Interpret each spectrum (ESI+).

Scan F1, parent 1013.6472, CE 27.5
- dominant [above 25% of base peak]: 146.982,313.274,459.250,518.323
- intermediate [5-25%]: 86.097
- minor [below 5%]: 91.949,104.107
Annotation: Composition C48H100N2NaO14P2+; not identified further. Class: Glycerophospholipids. (p = 0.99). RT 175 s.
Peak formulas, by exact mass: m/z 86.097 C5H12N+ | m/z 146.982 C2H5NaO4P+

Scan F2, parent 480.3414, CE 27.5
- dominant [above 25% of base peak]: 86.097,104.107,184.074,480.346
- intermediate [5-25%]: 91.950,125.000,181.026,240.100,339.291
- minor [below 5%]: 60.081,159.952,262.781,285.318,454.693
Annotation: Likely formula C24H50NO6P ([M+H]+, ion C24H51NO6P+). Class: Glycerophospholipids. (p = 0.92). RT 217 s.
Peak formulas, by exact mass: m/z 60.081 C3H10N+ | m/z 86.097 C5H12N+ | m/z 104.107 C5H14NO+ | m/z 125.000 C2H6O4P+ | m/z 181.026 C5H10O5P+ | m/z 184.074 C5H15NO4P+ | m/z 240.100 C8H19NO5P+ | m/z 339.291 C21H39O3+ | m/z 480.346 precursor

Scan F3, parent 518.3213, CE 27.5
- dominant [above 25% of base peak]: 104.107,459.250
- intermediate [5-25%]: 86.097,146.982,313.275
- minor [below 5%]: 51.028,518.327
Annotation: LPC 16:0, C24H50NO7P, [M+Na]+ (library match). Belongs to lysophosphatidylcholine. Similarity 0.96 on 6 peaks. RT 201 s.
Peak formulas, by exact mass: m/z 86.097 C5H12N+ | m/z 104.107 C5H14NO+ | m/z 146.982 C2H5NaO4P+ | m/z 313.275 C19H37O3+ | m/z 459.250 C21H41NaO7P+ (C3H9N lost) | m/z 518.327 precursor

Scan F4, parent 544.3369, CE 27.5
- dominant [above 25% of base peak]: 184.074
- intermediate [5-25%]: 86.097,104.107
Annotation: Fragments are those of a lysophosphatidylcholine. Mass fits LPC 20:4, C28H50NO7P, as [M+H]+. RT 149 s.
Peak formulas, by exact mass: m/z 86.097 C5H12N+ | m/z 104.107 C5H14NO+ | m/z 184.074 C5H15NO4P+

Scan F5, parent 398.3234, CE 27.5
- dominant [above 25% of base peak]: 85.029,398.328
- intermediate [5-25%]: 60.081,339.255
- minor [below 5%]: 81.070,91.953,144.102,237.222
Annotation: Composition C23H44NO4+; not identified further. Class: Fatty Acyls. (p = 1.00). RT 144 s.
Peak formulas, by exact mass: m/z 60.081 C3H10N+ | m/z 85.029 C4H5O2+ | m/z 339.255 C20H35O4+ (C3H9N lost) | m/z 398.328 precursor

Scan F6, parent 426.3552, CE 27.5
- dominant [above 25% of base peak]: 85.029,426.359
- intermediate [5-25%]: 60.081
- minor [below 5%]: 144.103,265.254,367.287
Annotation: Composition C25H48NO4+; not identified further. Class: Fatty Acyls. (p = 1.00). RT 192 s.
Peak formulas, by exact mass: m/z 60.081 C3H10N+ | m/z 85.029 C4H5O2+ | m/z 426.359 precursor

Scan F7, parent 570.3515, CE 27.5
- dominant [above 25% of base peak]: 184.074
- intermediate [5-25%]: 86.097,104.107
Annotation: Composition C30H53NO7P+; not identified further. Class: Glycerophospholipids. (p = 1.00). RT 163 s.
Peak formulas, by exact mass: m/z 86.097 C5H12N+ | m/z 104.107 C5H14NO+ | m/z 184.074 C5H15NO4P+

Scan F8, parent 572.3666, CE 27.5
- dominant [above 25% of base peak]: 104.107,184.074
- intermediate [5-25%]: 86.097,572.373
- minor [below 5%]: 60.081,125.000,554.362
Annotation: Lipid LPC 22:4 (C30H54NO7P, [M+H]+), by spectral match. (lysophosphatidylcholine). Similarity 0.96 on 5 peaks. RT 194 s.
Peak formulas, by exact mass: m/z 104.107 C5H14NO+ | m/z 125.000 C2H6O4P+ | m/z 184.074 C5H15NO4P+ | m/z 554.362 C30H53NO6P+ (H2O lost) | m/z 572.373 precursor

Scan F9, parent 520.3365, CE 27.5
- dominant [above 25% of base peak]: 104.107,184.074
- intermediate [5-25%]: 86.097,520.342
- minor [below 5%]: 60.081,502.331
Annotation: LPC 18:2, C26H50NO7P, [M+H]+; lysophosphatidylcholine by its class-specific fragments. RT 200 s.
Peak formulas, by exact mass: m/z 86.097 C5H12N+ | m/z 104.107 C5H14NO+ | m/z 184.074 C5H15NO4P+ | m/z 502.331 C26H49NO6P+ (H2O lost) | m/z 520.342 precursor

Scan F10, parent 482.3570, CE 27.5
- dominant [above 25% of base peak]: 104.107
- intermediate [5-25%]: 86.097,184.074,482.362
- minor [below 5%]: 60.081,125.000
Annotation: C24H52NO6P, seen as [M+H]+: LPC O-16:0. Compound class: ether lysophosphatidylcholine. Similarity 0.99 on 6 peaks. RT 219 s.
Peak formulas, by exact mass: m/z 60.081 C3H10N+ | m/z 86.097 C5H12N+ | m/z 104.107 C5H14NO+ | m/z 125.000 C2H6O4P+ | m/z 184.074 C5H15NO4P+ | m/z 482.362 precursor

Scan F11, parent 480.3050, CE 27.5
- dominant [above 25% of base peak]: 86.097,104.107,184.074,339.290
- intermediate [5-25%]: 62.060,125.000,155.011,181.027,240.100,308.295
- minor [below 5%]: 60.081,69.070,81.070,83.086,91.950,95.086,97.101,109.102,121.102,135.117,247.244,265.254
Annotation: Level 4: C23H47NO7P+. RT 206 s.
Peak formulas, by exact mass: m/z 60.081 C3H10N+ | m/z 62.060 C2H8NO+ | m/z 83.086 C6H11+ | m/z 86.097 C5H12N+ | m/z 104.107 C5H14NO+ | m/z 125.000 C2H6O4P+ | m/z 155.011 C3H8O5P+ | m/z 181.027 C5H10O5P+ | m/z 184.074 C5H15NO4P+ | m/z 240.100 C8H19NO5P+ | m/z 265.254 C18H33O+ | m/z 308.295 C20H38NO+ | m/z 339.290 C21H39O3+

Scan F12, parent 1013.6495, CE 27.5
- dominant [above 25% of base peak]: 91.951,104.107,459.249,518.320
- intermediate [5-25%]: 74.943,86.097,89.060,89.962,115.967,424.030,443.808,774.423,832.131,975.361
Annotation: Composition C48H100N2NaO14P2+; not identified further. Class: Glycerophospholipids. (p = 0.98). RT 198 s.
Peak formulas, by exact mass: m/z 86.097 C5H12N+ | m/z 104.107 C5H14NO+

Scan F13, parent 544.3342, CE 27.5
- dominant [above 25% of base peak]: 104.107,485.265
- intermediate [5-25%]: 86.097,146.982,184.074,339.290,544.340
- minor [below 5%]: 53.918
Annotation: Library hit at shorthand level: LPC 18:1 | C26H52NO7P | [M+Na]+. Class: lysophosphatidylcholine. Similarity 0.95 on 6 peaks. RT 193 s.
Peak formulas, by exact mass: m/z 86.097 C5H12N+ | m/z 104.107 C5H14NO+ | m/z 146.982 C2H5NaO4P+ | m/z 544.340 precursor

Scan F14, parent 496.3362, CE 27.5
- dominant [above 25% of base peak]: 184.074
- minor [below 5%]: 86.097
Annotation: Composition C24H51NO7P+; not identified further. Class: Glycerophospholipids. (p = 0.99). RT 177 s.
Peak formulas, by exact mass: m/z 184.074 C5H15NO4P+

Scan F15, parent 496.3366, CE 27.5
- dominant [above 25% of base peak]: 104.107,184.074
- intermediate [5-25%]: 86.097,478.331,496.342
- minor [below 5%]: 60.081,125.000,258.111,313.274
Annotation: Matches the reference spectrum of LPC 16:0: C24H51NO7P, ion [M]+. (lysophosphatidylcholine). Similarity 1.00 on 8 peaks. RT 200 s.
Peak formulas, by exact mass: m/z 60.081 C3H10N+ | m/z 86.097 C5H12N+ | m/z 104.107 C5H14NO+ | m/z 125.000 C2H6O4P+ | m/z 184.074 C5H15NO4P+ | m/z 258.111 C8H21NO6P+ | m/z 313.274 C19H37O3+ | m/z 478.331 C24H49NO6P+ (H2O lost) | m/z 496.342 precursor

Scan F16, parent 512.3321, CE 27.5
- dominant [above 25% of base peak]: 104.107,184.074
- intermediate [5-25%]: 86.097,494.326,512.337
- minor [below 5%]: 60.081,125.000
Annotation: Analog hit: LPC 16:1 | [M+H]+ | delta +18.0106 | +H2O. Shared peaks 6, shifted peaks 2. Ion formula C24H51NO8P+. Most simply water added: a hydrated form, or a less dehydrated ion of the same compound, position undetermined. RT 152 s.
Peak formulas, by exact mass: m/z 60.081 C3H10N+ | m/z 86.097 C5H12N+ | m/z 104.107 C5H14NO+ | m/z 125.000 C2H6O4P+ | m/z 184.074 C5H15NO4P+ | m/z 494.326 C24H49NO7P+ (H2O lost) | m/z 512.337 precursor

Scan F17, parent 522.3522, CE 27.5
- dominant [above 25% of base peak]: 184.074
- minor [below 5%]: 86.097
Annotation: Composition C26H53NO7P+; not identified further. Class: Glycerophospholipids. (p = 1.00). RT 184 s.
Peak formulas, by exact mass: m/z 184.074 C5H15NO4P+

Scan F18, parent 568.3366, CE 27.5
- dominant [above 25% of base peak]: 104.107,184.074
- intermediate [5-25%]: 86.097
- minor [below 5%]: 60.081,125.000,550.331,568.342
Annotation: Fragments are those of a lysophosphatidylcholine. Mass fits LPC 22:6, C30H50NO7P, as [M+H]+. RT 148 s.
Peak formulas, by exact mass: m/z 86.097 C5H12N+ | m/z 104.107 C5H14NO+ | m/z 184.074 C5H15NO4P+ | m/z 550.331 C30H49NO6P+ (H2O lost) | m/z 568.342 precursor

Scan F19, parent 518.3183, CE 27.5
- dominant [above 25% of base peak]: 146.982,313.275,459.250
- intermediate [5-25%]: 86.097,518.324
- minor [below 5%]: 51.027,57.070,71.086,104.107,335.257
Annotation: Composition C24H50NNaO7P+; not identified further. Class: Glycerophospholipids. (p = 1.00). RT 178 s.
Peak formulas, by exact mass: m/z 86.097 C5H12N+ | m/z 146.982 C2H5NaO4P+ | m/z 313.275 C19H37O3+ | m/z 459.250 C21H41NaO7P+ (C3H9N lost) | m/z 518.324 precursor

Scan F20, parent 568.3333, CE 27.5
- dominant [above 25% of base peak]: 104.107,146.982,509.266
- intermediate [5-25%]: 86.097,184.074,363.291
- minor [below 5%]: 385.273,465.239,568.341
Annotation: Likely formula C28H52NO7P ([M+Na]+, ion C28H52NNaO7P+). Class: Glycerophospholipids. (p = 0.94). RT 172 s.
Peak formulas, by exact mass: m/z 86.097 C5H12N+ | m/z 104.107 C5H14NO+ | m/z 146.982 C2H5NaO4P+ | m/z 509.266 C25H43NaO7P+ (C3H9N lost) | m/z 568.341 precursor

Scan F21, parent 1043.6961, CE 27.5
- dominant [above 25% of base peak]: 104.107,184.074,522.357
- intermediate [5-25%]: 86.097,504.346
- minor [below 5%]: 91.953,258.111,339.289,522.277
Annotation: Composition C52H105N2O14P2+; not identified further. Class: Glycerophospholipids. (p = 0.99). RT 206 s.
Peak formulas, by exact mass: m/z 86.097 C5H12N+ | m/z 104.107 C5H14NO+ | m/z 184.074 C5H15NO4P+

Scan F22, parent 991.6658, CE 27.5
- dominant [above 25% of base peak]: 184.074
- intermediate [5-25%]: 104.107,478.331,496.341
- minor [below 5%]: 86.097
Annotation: Composition C48H101N2O14P2+; not identified further. Class: Glycerophospholipids. (p = 0.99). RT 181 s.
Peak formulas, by exact mass: m/z 104.107 C5H14NO+ | m/z 184.074 C5H15NO4P+

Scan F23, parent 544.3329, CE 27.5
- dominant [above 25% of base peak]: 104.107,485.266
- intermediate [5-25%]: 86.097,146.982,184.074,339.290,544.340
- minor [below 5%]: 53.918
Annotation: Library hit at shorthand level: LPC 18:1 | C26H52NO7P | [M+Na]+. Compound class: lysophosphatidylcholine. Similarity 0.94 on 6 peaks. RT 217 s.
Peak formulas, by exact mass: m/z 86.097 C5H12N+ | m/z 104.107 C5H14NO+ | m/z 146.982 C2H5NaO4P+ | m/z 544.340 precursor

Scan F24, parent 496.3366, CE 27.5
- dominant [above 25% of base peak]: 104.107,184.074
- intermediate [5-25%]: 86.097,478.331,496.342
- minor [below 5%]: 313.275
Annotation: [M]+ of LPC 16:0, C24H51NO7P; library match, given at the level the spectrum supports. Compound class: lysophosphatidylcholine. RT 223 s.
Peak formulas, by exact mass: m/z 86.097 C5H12N+ | m/z 104.107 C5H14NO+ | m/z 184.074 C5H15NO4P+ | m/z 313.275 C19H37O3+ | m/z 478.331 C24H49NO6P+ (H2O lost) | m/z 496.342 precursor

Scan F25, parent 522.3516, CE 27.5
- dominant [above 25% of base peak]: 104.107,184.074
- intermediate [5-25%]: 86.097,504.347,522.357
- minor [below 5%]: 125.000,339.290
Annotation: C26H52NO7P, seen as [M+H]+: LPC 18:1. Belongs to lysophosphatidylcholine. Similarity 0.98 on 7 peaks. RT 206 s.
Peak formulas, by exact mass: m/z 86.097 C5H12N+ | m/z 104.107 C5H14NO+ | m/z 184.074 C5H15NO4P+ | m/z 339.290 C21H39O3+ | m/z 504.347 C26H51NO6P+ (H2O lost) | m/z 522.357 precursor

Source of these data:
Organism: Mus musculus
MS platform: Thermo Q Exactive Orbitrap
Medium: linoleic acid-enriched diet
Material: blood plasma
Treatment: dimethyl fumarate
Run details: diet: LA; sample source: Plasma; chromatography: Reversed phase; Thermo Acclaim C30 (150 x 2.1mm,3um)
Data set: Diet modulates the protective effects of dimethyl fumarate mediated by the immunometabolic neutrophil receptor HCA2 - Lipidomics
